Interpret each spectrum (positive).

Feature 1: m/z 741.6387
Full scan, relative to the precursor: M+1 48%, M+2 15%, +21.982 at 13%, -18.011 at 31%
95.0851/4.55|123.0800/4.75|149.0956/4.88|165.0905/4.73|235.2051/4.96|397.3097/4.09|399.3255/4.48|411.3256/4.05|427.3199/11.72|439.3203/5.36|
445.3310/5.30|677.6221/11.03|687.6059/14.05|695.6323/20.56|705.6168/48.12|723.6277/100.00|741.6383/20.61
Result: Ion formula probably C48H85O5+. Estimated probability 0.58. It comes off at 9.3 min. Collision energy 35.
Fragment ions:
  95.0851: C7H11+
  123.0800: C8H11O+
  149.0956: C10H13O+
  165.0905: C10H13O2+
  235.2051: C16H27O+
  397.3097: C27H41O2+
  399.3255: C27H43O2+
  411.3256: C28H43O2+
  427.3199: C28H43O3+
  445.3310: C28H45O4+
  677.6221: C47H81O2+
  687.6059: C48H79O2+
  695.6323: C47H83O3+
  705.6168: C48H81O3+
  723.6277: C48H83O4+
  741.6383: C48H85O5+ (precursor)

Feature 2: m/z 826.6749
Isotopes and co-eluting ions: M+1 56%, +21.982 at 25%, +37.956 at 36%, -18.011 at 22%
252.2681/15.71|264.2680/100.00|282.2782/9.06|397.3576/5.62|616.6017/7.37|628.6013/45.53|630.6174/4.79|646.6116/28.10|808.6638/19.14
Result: Likely formula C48H91NO9 ([M+H]+, ion C48H92NO9+). Estimated probability 0.92. It comes off at 9.0 min. Collision energy 35.
Fragment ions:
  252.2681: C17H34N+
  264.2680: C18H34N+
  282.2782: C18H36NO+
  616.6017: C41H78NO2+
  628.6013: C42H78NO2+
  630.6174: C42H80NO2+
  646.6116: C42H80NO3+
  808.6638: C48H90NO8+

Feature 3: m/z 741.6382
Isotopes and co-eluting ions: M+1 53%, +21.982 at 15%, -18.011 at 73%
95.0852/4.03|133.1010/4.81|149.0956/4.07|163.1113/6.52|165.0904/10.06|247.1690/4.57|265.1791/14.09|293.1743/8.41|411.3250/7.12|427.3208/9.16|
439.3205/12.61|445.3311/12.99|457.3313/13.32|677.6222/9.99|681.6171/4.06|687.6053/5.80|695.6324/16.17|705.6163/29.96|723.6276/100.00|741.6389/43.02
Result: Ion formula probably C48H85O5+. Estimated probability 0.58. It comes off at 10.1 min. Collision energy 35.
Fragment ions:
  95.0852: C7H11+
  149.0956: C10H13O+
  163.1113: C11H15O+
  165.0904: C10H13O2+
  247.1690: C16H23O2+
  265.1791: C16H25O3+
  293.1743: C17H25O4+
  411.3250: C28H43O2+
  427.3208: C28H43O3+
  445.3311: C28H45O4+
  457.3313: C29H45O4+
  677.6222: C47H81O2+
  681.6171: C46H81O3+
  687.6053: C48H79O2+
  695.6324: C47H83O3+
  705.6163: C48H81O3+
  723.6276: C48H83O4+
  741.6389: C48H85O5+ (precursor)

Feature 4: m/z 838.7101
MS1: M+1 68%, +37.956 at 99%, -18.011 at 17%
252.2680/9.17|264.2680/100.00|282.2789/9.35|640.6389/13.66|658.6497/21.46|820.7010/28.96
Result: Head-group and chain ions give hexosylceramide: HexCer 18:1;O2/26:1, C50H95NO8, [M+H]+. It comes off at 9.8 min. Collision energy 35.
Fragment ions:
  252.2680: C17H34N+
  264.2680: C18H34N+
  282.2789: C18H36NO+
  640.6389: C44H82NO+
  658.6497: C44H84NO2+
  820.7010: C50H94NO7+

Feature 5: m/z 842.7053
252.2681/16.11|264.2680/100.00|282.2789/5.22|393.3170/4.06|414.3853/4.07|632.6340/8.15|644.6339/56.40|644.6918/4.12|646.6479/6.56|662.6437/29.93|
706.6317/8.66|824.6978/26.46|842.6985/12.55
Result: [M+H]+ of HexCer 43:1;O3, C49H95NO9. Estimated probability 0.97. It comes off at 10.0 min. Collision energy 35.
Fragment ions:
  252.2681: C17H34N+
  264.2680: C18H34N+
  282.2789: C18H36NO+
  632.6340: C42H82NO2+
  644.6339: C43H82NO2+
  646.6479: C43H84NO2+
  662.6437: C43H84NO3+
  706.6317: C44H84NO5+
  824.6978: C49H94NO8+
  842.6985: C49H96NO9+ (precursor)

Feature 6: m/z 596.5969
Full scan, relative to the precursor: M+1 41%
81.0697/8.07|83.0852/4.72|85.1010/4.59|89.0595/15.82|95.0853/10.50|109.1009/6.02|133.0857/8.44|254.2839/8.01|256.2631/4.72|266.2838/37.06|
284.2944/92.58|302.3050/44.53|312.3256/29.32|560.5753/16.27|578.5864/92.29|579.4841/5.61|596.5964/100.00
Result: Likely formula C38H77NO3 ([M+H]+, ion C38H78NO3+). Estimated probability 1.00. It comes off at 9.7 min. Collision energy 35.
Fragment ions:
  81.0697: C6H9+
  83.0852: C6H11+
  85.1010: C6H13+
  95.0853: C7H11+
  109.1009: C8H13+
  254.2839: C17H36N+
  256.2631: C16H34NO+
  266.2838: C18H36N+
  284.2944: C18H38NO+
  302.3050: C18H40NO2+
  312.3256: C20H42NO+
  560.5753: C38H74NO+
  578.5864: C38H76NO2+
  596.5964: C38H78NO3+ (precursor)

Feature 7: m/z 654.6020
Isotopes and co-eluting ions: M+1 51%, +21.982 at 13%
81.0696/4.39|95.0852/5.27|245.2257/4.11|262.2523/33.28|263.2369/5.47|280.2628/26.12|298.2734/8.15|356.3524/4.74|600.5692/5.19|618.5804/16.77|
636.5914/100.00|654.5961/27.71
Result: Likely formula C40H79NO5 ([M+H]+, ion C40H80NO5+). Estimated probability 0.96. It comes off at 9.0 min. Collision energy 35.
Fragment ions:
  81.0696: C6H9+
  95.0852: C7H11+
  245.2257: C18H29+
  262.2523: C18H32N+
  263.2369: C18H31O+
  280.2628: C18H34NO+
  298.2734: C18H36NO2+
  356.3524: C22H46NO2+
  600.5692: C40H74NO2+
  618.5804: C40H76NO3+
  636.5914: C40H78NO4+
  654.5961: C40H80NO5+ (precursor)

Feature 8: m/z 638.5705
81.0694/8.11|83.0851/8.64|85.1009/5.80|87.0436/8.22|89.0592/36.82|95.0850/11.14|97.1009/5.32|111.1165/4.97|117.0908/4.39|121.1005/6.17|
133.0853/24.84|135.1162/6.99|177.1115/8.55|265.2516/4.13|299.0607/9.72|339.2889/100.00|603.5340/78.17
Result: Ion formula probably C39H76NO5+. It comes off at 9.2 min. Collision energy 35.
Fragment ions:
  81.0694: C6H9+
  83.0851: C6H11+
  85.1009: C6H13+
  87.0436: C4H7O2+
  95.0850: C7H11+
  97.1009: C7H13+
  111.1165: C8H15+
  117.0908: C6H13O2+
  121.1005: C9H13+
  135.1162: C10H15+
  265.2516: C18H33O+
  339.2889: C21H39O3+
  603.5340: C39H71O4+

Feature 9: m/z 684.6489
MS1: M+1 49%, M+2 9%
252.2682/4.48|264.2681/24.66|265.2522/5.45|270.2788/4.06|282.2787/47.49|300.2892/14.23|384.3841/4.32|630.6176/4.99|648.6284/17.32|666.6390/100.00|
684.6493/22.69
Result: Ion formula C42H86NO5+; adduct and structure open. Estimated probability 1.00. It comes off at 10.0 min. Collision energy 35.
Fragment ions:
  252.2682: C17H34N+
  264.2681: C18H34N+
  265.2522: C18H33O+
  270.2788: C17H36NO+
  282.2787: C18H36NO+
  300.2892: C18H38NO2+
  630.6176: C42H80NO2+
  648.6284: C42H82NO3+
  666.6390: C42H84NO4+
  684.6493: C42H86NO5+ (precursor)

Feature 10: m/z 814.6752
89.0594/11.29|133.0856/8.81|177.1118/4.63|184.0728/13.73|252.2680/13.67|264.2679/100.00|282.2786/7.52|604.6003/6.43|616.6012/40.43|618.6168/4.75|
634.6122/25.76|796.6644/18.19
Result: Likely formula C47H91NO9 ([M+H]+, ion C47H92NO9+). Class: Sphingolipids. Estimated probability 0.95. It comes off at 9.4 min. Collision energy 35.
Fragment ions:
  184.0728: C9H12O4+•
  252.2680: C17H34N+
  264.2679: C18H34N+
  282.2786: C18H36NO+
  604.6003: C40H78NO2+
  616.6012: C41H78NO2+
  618.6168: C41H80NO2+
  634.6122: C41H80NO3+
  796.6644: C47H90NO8+

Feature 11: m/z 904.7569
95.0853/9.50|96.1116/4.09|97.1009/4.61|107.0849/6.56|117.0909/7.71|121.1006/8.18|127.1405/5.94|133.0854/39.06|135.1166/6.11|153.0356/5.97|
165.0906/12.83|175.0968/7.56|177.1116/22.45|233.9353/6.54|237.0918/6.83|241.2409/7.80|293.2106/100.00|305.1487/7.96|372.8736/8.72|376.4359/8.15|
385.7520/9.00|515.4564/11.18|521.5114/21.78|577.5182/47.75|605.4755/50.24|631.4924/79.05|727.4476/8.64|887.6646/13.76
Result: Ion formula probably C55H102NO8+. It comes off at 10.1 min. Collision energy 35.
Fragment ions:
  95.0853: C7H11+
  97.1009: C7H13+
  107.0849: C8H11+
  117.0909: C6H13O2+
  121.1006: C9H13+
  135.1166: C10H15+
  165.0906: C10H13O2+
  175.0968: C8H15O4+
  293.2106: C18H29O3+
  577.5182: C37H69O4+
  605.4755: C37H65O6+
  631.4924: C39H67O6+

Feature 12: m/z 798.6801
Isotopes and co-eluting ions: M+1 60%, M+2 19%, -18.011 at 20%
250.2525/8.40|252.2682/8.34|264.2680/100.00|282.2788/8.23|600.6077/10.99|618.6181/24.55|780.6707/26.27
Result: HexCer 18:1;O2/23:0, C47H91NO8, [M+H]+; hexosylceramide by its class-specific fragments. It comes off at 9.5 min. Collision energy 35.
Fragment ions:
  250.2525: C17H32N+
  252.2682: C17H34N+
  264.2680: C18H34N+
  282.2788: C18H36NO+
  600.6077: C41H78NO+
  618.6181: C41H80NO2+
  780.6707: C47H90NO7+

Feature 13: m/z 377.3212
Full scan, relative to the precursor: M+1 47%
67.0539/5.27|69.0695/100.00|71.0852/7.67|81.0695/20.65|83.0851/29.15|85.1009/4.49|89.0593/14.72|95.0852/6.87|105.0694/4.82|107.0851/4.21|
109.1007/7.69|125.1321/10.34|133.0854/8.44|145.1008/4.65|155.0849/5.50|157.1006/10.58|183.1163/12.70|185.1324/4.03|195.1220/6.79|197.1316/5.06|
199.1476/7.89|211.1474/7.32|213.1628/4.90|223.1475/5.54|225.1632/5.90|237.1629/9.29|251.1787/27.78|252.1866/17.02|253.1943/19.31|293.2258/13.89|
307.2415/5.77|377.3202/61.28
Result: Ion formula C28H41+; adduct and structure open. Class: Steroids and steroid derivatives. Estimated probability 1.00. It comes off at 9.2 min. Collision energy 35.
Fragment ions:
  67.0539: C5H7+
  69.0695: C5H9+
  71.0852: C5H11+
  81.0695: C6H9+
  83.0851: C6H11+
  85.1009: C6H13+
  95.0852: C7H11+
  105.0694: C8H9+
  107.0851: C8H11+
  109.1007: C8H13+
  125.1321: C9H17+
  145.1008: C11H13+
  155.0849: C12H11+
  157.1006: C12H13+
  183.1163: C14H15+
  185.1324: C14H17+
  197.1316: C15H17+
  199.1476: C15H19+
  211.1474: C16H19+
  213.1628: C16H21+
  223.1475: C17H19+
  225.1632: C17H21+
  237.1629: C18H21+
  251.1787: C19H23+
  252.1866: C19H24+•
  253.1943: C19H25+
  293.2258: C22H29+
  307.2415: C23H31+
  377.3202: C28H41+ (precursor)

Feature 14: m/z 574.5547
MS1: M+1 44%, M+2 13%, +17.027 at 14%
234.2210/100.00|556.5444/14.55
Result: Ion formula C38H72NO2+; adduct and structure open. Estimated probability 0.99. It comes off at 9.0 min. Collision energy 35.
Fragment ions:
  234.2210: C16H28N+
  556.5444: C38H70NO+

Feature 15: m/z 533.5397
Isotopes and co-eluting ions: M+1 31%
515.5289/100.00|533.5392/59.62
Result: Ion formula C35H69N2O+; adduct and structure open. Class: Fatty Acyls. Estimated probability 0.99. It comes off at 9.2 min. Collision energy 35.
Fragment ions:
  515.5289: C35H67N2+
  533.5392: C35H69N2O+ (precursor)

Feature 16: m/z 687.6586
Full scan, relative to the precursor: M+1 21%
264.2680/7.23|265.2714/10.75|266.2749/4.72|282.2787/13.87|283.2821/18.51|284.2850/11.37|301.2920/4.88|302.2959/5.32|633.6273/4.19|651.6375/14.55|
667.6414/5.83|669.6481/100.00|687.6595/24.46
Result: Ion C41H87N2O5+; neutral C41H86N2O5, RDBE 0; structure open. It comes off at 9.9 min. Collision energy 35.
Fragment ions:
  264.2680: C18H34N+
  282.2787: C18H36NO+
  633.6273: C41H81N2O2+
  651.6375: C41H83N2O3+
  669.6481: C41H85N2O4+
  687.6595: C41H87N2O5+ (precursor)

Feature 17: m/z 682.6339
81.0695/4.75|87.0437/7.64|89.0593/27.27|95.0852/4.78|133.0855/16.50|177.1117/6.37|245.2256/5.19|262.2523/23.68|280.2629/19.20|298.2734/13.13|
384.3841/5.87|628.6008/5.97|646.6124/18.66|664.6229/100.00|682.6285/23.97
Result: Likely formula C42H83NO5 ([M+H]+, ion C42H84NO5+). Estimated probability 0.98. It comes off at 9.6 min. Collision energy 35.
Fragment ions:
  81.0695: C6H9+
  87.0437: C4H7O2+
  95.0852: C7H11+
  245.2256: C18H29+
  262.2523: C18H32N+
  280.2629: C18H34NO+
  298.2734: C18H36NO2+
  628.6008: C42H78NO2+
  646.6124: C42H80NO3+
  664.6229: C42H82NO4+
  682.6285: C42H84NO5+ (precursor)

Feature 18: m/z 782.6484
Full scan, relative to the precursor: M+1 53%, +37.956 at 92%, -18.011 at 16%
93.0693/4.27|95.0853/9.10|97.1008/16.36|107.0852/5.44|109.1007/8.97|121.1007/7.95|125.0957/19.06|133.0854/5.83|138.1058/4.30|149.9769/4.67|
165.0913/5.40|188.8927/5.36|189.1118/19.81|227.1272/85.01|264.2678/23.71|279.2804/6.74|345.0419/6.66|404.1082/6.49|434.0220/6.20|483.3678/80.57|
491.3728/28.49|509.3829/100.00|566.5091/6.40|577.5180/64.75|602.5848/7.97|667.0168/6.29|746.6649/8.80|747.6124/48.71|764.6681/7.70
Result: Ion formula C46H88NO8+; adduct and structure open. Estimated probability 0.99. It comes off at 9.1 min. Collision energy 35.
Fragment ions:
  93.0693: C7H9+
  95.0853: C7H11+
  97.1008: C7H13+
  107.0852: C8H11+
  109.1007: C8H13+
  121.1007: C9H13+
  125.0957: C8H13O+
  165.0913: C10H13O2+
  189.1118: C9H17O4+
  227.1272: C12H19O4+
  264.2678: C18H34N+
  483.3678: C28H51O6+
  509.3829: C30H53O6+
  577.5180: C37H69O4+
  602.5848: C40H76NO2+
  747.6124: C46H83O7+

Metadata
Organism: Homo sapiens
Instrument: Obitrap ID-X Tribrid
Decomposition stage: Skeletonised
Time: 219 days post-mortem
Clinical group: deceased body donor
Method: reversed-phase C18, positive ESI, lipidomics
Material: tibial bone
Study: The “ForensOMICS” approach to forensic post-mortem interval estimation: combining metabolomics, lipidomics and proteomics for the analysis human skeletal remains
